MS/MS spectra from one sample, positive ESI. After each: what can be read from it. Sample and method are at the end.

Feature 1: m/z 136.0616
> 30 %: 119.0349 [C5H3N4+ (loss of NH3)] 136.0622 [C5H6N5+ (precursor)] | 5–30 %: 91.0543 92.0251 [C4H2N3+ (loss of CH4N2)] 94.0403 [C4H4N3+ (loss of CH2N2)] 120.0385 | ≤ 5 %: 65.0409 107.0494 109.0503
The ion is C5H6N5+. Likely class: Imidazopyrimidines. (p = 1.00). Retention 18 s.

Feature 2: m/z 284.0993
> 30 %: 152.0564 [C5H6N5O+ (loss of C5H8O4)] | 5–30 %: 86.0965 124.0392 [C6H6NO2+ (loss of C4H8N4O3)] 132.1017 135.0300 [C5H3N4O+ (loss of C5H11NO4)] 150.0786 153.0404 [C5H5N4O2+ (loss of C5H9NO3)] 177.0543 | ≤ 5 %: 110.0336 112.0495 [C4H6N3O+ (loss of C6H8N2O4)] 134.0598 136.0156 145.0277
Likely formula C10H13N5O5 ([M+H]+, ion C10H14N5O5+). Likely class: Purine nucleosides. (p = 0.96). Retention 23 s.
Ranked candidates for C10H13N5O5 [M+H]+: Guanosine, Nc1nc2c(ncn2C2OC(CO)C(O)C2O)c(=O)[nH]1: 0.42 | other: 0.58

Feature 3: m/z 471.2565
> 30 %: 163.0388 [C9H7O3+] 183.1489 [C10H19N2O+] 244.0930 [C9H14N3O5+] 261.1194 [C9H17N4O5+] | 5–30 %: 70.0661 86.0965 [C5H12N+] 130.0489 [C5H8NO3+] 132.1009 [C6H14NO2+] 133.0613 [C4H9N2O3+] 139.0377 147.0764 [C5H11N2O3+] 184.1506 185.0554 [C7H9N2O4+] 202.0821 [C7H12N3O4+] 211.1446 [C11H19N2O2+] 226.0826 [C9H12N3O4+] 227.0679 [C10H7N6O+] 262.1201 325.1859 [C15H25N4O4+ (loss of C5H10N2O3)] 326.1721 343.1947 471.2546 [C20H35N6O7+ (precursor)]
Likely formula C20H34N6O7 ([M+H]+, ion C20H35N6O7+). Likely class: Polypeptides. (p = 0.93). Retention 25 s.
Ranked candidates for C20H34N6O7 [M+H]+: CCC(C)C(NC(=O)C1CCCN1)C(=O)NC(CC(N)=O)C(=O)NC(CCC(N)=O)C(=O)O (in silico): 0.07 | CC(C)CC(NC(=O)C1CCCN1)C(=O)NC(CC(N)=O)C(=O)NC(CCC(N)=O)C(=O)O (in silico): 0.06 | other: 0.87

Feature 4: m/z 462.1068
> 30 %: 163.0388 [C9H7O3+] 228.0325 [C9H10NO4S+] | 5–30 %: 110.0272 [C2H8NO2S+] 164.0420 165.0538 [C9H9O3+] 229.0330 270.0434 [C11H12NO5S+ (loss of C7H12O6)] 288.0534 [C11H14NO6S+ (loss of C7H10O5)] 444.0972 [C18H22NO10S+ (loss of H2O)] 462.1096 [C18H24NO11S+ (precursor)] | ≤ 5 %: 105.9957 108.0110 164.0703 189.0534 206.0819 230.0297 271.0456 289.0567
Likely formula C18H23NO11S ([M+H]+, ion C18H24NO11S+). (p = 0.93). Retention 50 s.

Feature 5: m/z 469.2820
> 30 %: 147.0441 [C9H7O2+] 235.1440 [C13H19N2O2+] | 5–30 %: 148.0468 218.1172 [C13H16NO2+] 236.1490 | ≤ 5 %: 89.1107 219.1189
The ion is C26H37N4O4+. (p = 0.97). Retention 72 s.

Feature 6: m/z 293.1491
> 30 %: 147.0441 [C9H7O2+ (loss of C6H14N2O2)] | 5–30 %: 119.0498 [C8H7O+ (loss of C7H14N2O3)] 148.0474 | ≤ 5 %: 85.0286 185.0381
Likely formula C15H20N2O4 ([M+H]+, ion C15H21N2O4+). Likely class: Cinnamic acids and derivatives. (p = 0.99). Retention 94 s.
Ranked candidates for C15H20N2O4 [M+H]+: NC(CCCCNC(=O)C=Cc1ccc(O)cc1)C(=O)O (in silico): 0.14 | other: 0.86

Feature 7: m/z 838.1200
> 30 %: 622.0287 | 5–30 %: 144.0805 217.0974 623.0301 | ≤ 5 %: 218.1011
Unassigned. Retention 95 s.

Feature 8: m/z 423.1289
> 30 %: 139.0392 [C7H7O3+] 177.0541 [C10H9O3+] 261.0763 [C14H13O5+ (loss of C6H10O5)] | 5–30 %: 121.0283 [C7H5O2+] 135.0420 149.0235 [C8H5O3+] 163.0401 167.0335 [C8H7O4+] 175.0746 [C11H11O2+] 178.0590 215.0699 [C13H11O3+] 216.0744 219.0658 [C12H11O4+] 243.0666 262.0800 | ≤ 5 %: 107.0499 [C7H7O+] 125.0220 127.0406 140.0412 239.0711 244.0677 263.0786
Likely formula C20H22O10 ([M+H]+, ion C20H23O10+). Likely class: Stilbenes. (p = 0.97). Retention 110 s.
Ranked candidates for C20H22O10 [M+H]+: O=C(Cc1ccc(O)cc1)c1c(O)cc(OC2OC(CO)C(O)C(O)C2O)cc1O (in silico): 0.08 | O=C(Cc1ccc(O)cc1)c1c(O)cc(O)cc1OC1OC(CO)C(O)C(O)C1O (in silico): 0.05 | other: 0.87

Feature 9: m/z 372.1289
> 30 %: 163.0388 [C9H7O3+ caffeoyl acylium] | 5–30 %: 135.0436 [C8H7O2+ (piece *C=Cc1ccc(O)c(O)c1)] 145.0276 [C9H5O2+] 164.0422 | ≤ 5 %: 117.0347 237.0060 255.0187 273.0280
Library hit: Chlorogenic Acid; C16H18O9; [M+NH4]+; O=C(C=Cc1ccc(O)c(O)c1)OC1CC(O)(C(=O)O)CC(O)C1O. A positional isomer or stereoisomer could give the same spectrum. Class: Organic oxygen compounds / Organooxygen compounds. Retention 130 s.

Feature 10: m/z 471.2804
> 30 %: 163.0390 [C9H7O3+] 199.1795 [C11H23N2O+] 220.0965 [C12H14NO3+] 227.1021 [C10H15N2O4+] 310.2119 [C16H28N3O3+ (loss of C6H11NO4)] | 5–30 %: 86.0964 [C5H12N+] 112.1116 [C7H14N+] 116.0701 [C5H10NO2+] 147.0423 [C7H5N3O+•] 187.1063 200.1845 215.1385 [C10H19N2O3+] 221.0983 222.1117 [C12H16NO3+] 227.1739 228.1048 236.1294 [C16H16N2+•] 243.1351 245.1147 293.1882 311.2175 356.2153
Likely formula C22H38N4O7 ([M+H]+, ion C22H39N4O7+). (p = 0.95). Retention 170 s.
Ranked candidates for C22H38N4O7 [M+H]+: CC(C)CC(N)C(=O)NC(CC(C)C)C(=O)NC(CCC(=O)O)C(=O)N1CCCC1C(=O)O (in silico): 0.04 | CCC(C)C(NC(=O)C(N)CC(C)C)C(=O)NC(CCC(=O)O)C(=O)N1CCCC1C(=O)O (in silico): 0.04 | CCC(C)C(N)C(=O)NC(CC(C)C)C(=O)NC(CCC(=O)O)C(=O)N1CCCC1C(=O)O (in silico): 0.03 | other: 0.89

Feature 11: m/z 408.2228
> 30 %: 133.0998 151.1114 [C10H15O+] 193.1217 [C12H17O2+] 211.1333 [C12H19O3+ (loss of C6H15NO6)] | 5–30 %: 135.1149 137.0586 [C8H9O2+] 147.1170 [C11H15+] 152.1142 155.0705 [C8H11O3+] 165.1278 [C11H17O+] 175.1101 212.1358 | ≤ 5 %: 85.0291 113.0633 129.1032 131.0854 [C10H11+] 134.1075 136.0756 151.0766 176.1118 194.1232 229.1449
Likely formula C18H30O9 ([M+NH4]+, ion C18H34NO9+). Likely class: Fatty Acyls. (p = 0.97). Retention 171 s.
Ranked candidates for C18H30O9 [M+NH4]+: 11-hydroxy-9,10-dihydrojasmonic acid 11-glucoside, CC(CCCC1C(=O)CCC1CC(=O)O)OC1OC(CO)C(O)C(O)C1O: 0.15 | other: 0.85

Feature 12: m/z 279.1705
> 30 %: 119.0495 [C8H7O+ (loss of C7H16N2O2)] 120.0804 [C8H10N+ (loss of C7H13NO3)] 147.0437 [C9H7O2+ (loss of C6H16N2O)] | 5–30 %: 84.0453 91.0553 98.9750 110.9758 112.9920 120.0531 121.0846 124.9938 128.9841 130.9995 143.0043 148.0481 161.0105 166.0882 185.0140 203.0229 | ≤ 5 %: 116.9863 169.0175 177.0065
The ion is C15H23N2O3+. (p = 0.93). Retention 173 s.
Ranked candidates for C15H22N2O3 [M+H]+: NCCCCNCCOC(=O)C=Cc1ccc(O)cc1 (in silico): 0.11 | other: 0.89

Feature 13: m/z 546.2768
> 30 %: 159.1126 [C7H15N2O2+] 183.0769 [C8H11N2O3+] 183.1104 [C7H13N5O+•] 201.0869 [C8H13N2O4+] 229.1179 [C10H17N2O4+] 254.1501 [C12H20N3O3+] 282.1437 [C13H20N3O4+] | 5–30 %: 72.0810 [C4H10N+] 86.0962 [C5H12N+] 102.0559 118.0856 [C5H12NO2+] 141.1034 147.0472 177.0553 [C10H9O3+] 187.1076 [C8H15N2O3+] 201.1225 [C9H17N2O3+] 230.1229 247.1257 272.1606 [C12H22N3O4+] 283.1508 [C10H23N2O7+] 300.1554 [C13H22N3O5+] 316.1510
Likely formula C23H39N5O10 ([M+H]+, ion C23H40N5O10+). Likely class: Carboxylic acids and derivatives. (p = 0.96). Retention 184 s.

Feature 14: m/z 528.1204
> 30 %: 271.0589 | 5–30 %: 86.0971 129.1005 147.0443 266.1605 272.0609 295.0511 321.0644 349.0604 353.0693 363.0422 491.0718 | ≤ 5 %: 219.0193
No confident match or formula. Retention 205 s.

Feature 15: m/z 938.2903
> 30 %: 147.0438 [C9H7O2+] 293.1019 [C15H17O6+] | 5–30 %: 121.0281 [C7H5O2+] 139.0387 [C7H7O3+] 148.0470 167.0334 [C8H7O4+] 275.0912 [C15H15O5+] 294.1051 489.1005 [C23H21O12+] | ≤ 5 %: 111.0440 169.0490 213.0902 [C14H13O2+] 231.1022 257.0812 295.1060 305.0660 327.0477 455.1552
Likely formula C42H48O23 ([M+NH4]+, ion C42H52NO23+). (p = 0.91). Retention 218 s.
Ranked candidates for C42H48O23 [M+NH4]+: CC1OC(OCC2OC(OC3=Cc4c(cc(O)cc4OC4OC(CO)C(O)C(O)C4O)OC3c3cc(O)c(O)c(O)c3)C(O)C(O)C2O)C(O)C(O)C1OC(=O)C=Cc1ccc(O)cc1: 0.13 | CC1OC(OCC2OC(OC3=Cc4c(cc(O)cc4OC4OC(CO)C(O)C(O)C4O)OC3c3cc(O)c(O)c(O)c3)C(O)C(O)C2O)C(O)C(OC(=O)C=Cc2ccc(O)cc2)C1O: 0.04 | other: 0.83

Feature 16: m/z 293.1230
> 30 %: 83.0495 [C5H7O+] 85.0290 [C4H5O2+] 111.0436 [C6H7O2+ (loss of C6H14O6)] 129.0551 [C6H9O3+ (loss of C6H12O5)] 153.0543 [C8H9O3+ (loss of C4H12O5)] 171.0639 [C8H11O4+ (loss of C4H10O4)] | 5–30 %: 71.0497 [C4H7O+] 73.0297 87.0436 [C4H7O2+] 95.0500 [C6H7O+ (loss of C6H14O7)] 97.0281 [C5H5O2+ (loss of C7H16O6)] 97.0658 99.0441 [C5H7O2+ (loss of C7H14O6)] 109.0288 [C6H5O2+ (loss of C6H16O6)] 113.0582 125.0600 [C7H9O2+ (loss of C5H12O6)] 127.0384 [C6H7O3+ (loss of C6H14O5)] 139.0395 [C7H7O3+ (loss of C5H14O5)] 143.0728 147.0650 [C6H11O4+ (loss of C6H10O4)] 157.0490 [C7H9O4+ (loss of C5H12O4)] 177.0551 [C10H9O3+ (loss of C2H12O5)]
The ion is C12H21O8+. (p = 1.00). Retention 244 s.

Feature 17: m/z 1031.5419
> 30 %: 129.0544 [C6H9O3+] 147.0650 [C6H11O4+] 253.1954 [C19H25+] 271.2059 [C19H27O+] 415.3208 [C27H43O3+] 869.4885 [C45H73O16+ (loss of C6H10O5)] 870.4933 [C45H74O16+•] 1031.5419 [C51H83O21+ (precursor)] | 5–30 %: 85.0288 [C4H5O2+] 115.0752 [C6H11O2+] 145.0495 [C6H9O4+] 167.1068 [C10H15O2+] 239.0908 [C12H15O5+] 254.1990 257.1021 [C12H17O6+] 283.2417 [C21H31+] 293.1229 [C12H21O8+] 309.1175 [C12H21O9+] 397.3105 [C27H41O2+] 416.3244 725.3760 871.4960
The ion is C51H83O21+. Likely class: Steroids and steroid derivatives. (p = 1.00). Retention 247 s.

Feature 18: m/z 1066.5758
> 30 %: 147.0640 [C6H11O4+] 253.1955 [C19H25+] 271.2068 415.3206 [C27H43O3+] 869.4873 [C45H73O16+ (loss of C6H15NO6)] 870.4933 [C45H74O16+•] 1031.5396 [C51H83O21+ (loss of H2O + NH3)] 1032.5413 | 5–30 %: 129.0542 [C6H9O3+] 167.1051 254.1988 257.1009 [C12H17O6+] 293.1197 [C22H15N+•] 309.1173 [C12H21O9+] 397.3107 [C27H41O2+] 398.3119 416.3247 725.3759 867.4715 868.4830 871.4951 1033.5510
[M+NH4]+ of C51H84O22: Protodioscin, CC(CCC1(O)OC2CC3C4CC=C5CC(OC6OC(CO)C(OC7OC(C)C(O)C(O)C7O)C(O)C6OC6OC(C)C(O)C(O)C6O)CCC5(C)C4CCC3(C)C2C1C)COC1OC(CO)C(O)C(O)C1O, or an isomer much like it. Likely class: Steroids and steroid derivatives. (p = 0.98). Retention 248 s.
Ranked candidates for C51H84O22 [M+NH4]+: Protodioscin, CC(CCC1(O)OC2CC3C4CC=C5CC(OC6OC(CO)C(OC7OC(C)C(O)C(O)C7O)C(O)C6OC6OC(C)C(O)C(O)C6O)CCC5(C)C4CCC3(C)C2C1C)COC1OC(CO)C(O)C(O)C1O: 0.11 | CC(CO)CCC1(O)OC2CC3C4CC=C5CC(OC6OC(CO)C(OC7OC(CO)C(O)C(OC8OC(C)C(O)C(O)C8O)C7O)C(O)C6OC6OC(C)C(O)C(O)C6O)CCC5(C)C4CCC3(C)C2C1C: 0.04 | other: 0.85

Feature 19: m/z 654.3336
> 30 %: 581.2426 [C23H42NaO15+ (loss of C4H11N)] 582.2460 637.3046 [C27H50NaO15+ (loss of NH3)] 638.3090 | 5–30 %: 337.0233 [C7H13O15+] 393.0861 [C11H21O15+] 525.1798 [C19H34NaO15+ (loss of C8H19N)] 526.1833 583.2468 639.3096 | ≤ 5 %: 239.0472 394.0891 469.1164
Formula only (level 4): C27H53NO15, [M+Na]+. Retention 496 s.

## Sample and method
Source: Solanum tuberosum
Mass spectrometer: maXis
Preparation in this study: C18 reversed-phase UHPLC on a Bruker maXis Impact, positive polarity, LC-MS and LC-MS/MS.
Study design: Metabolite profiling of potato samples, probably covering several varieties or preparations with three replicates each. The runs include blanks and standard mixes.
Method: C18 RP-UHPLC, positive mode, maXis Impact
Dataset: Food potato 2018
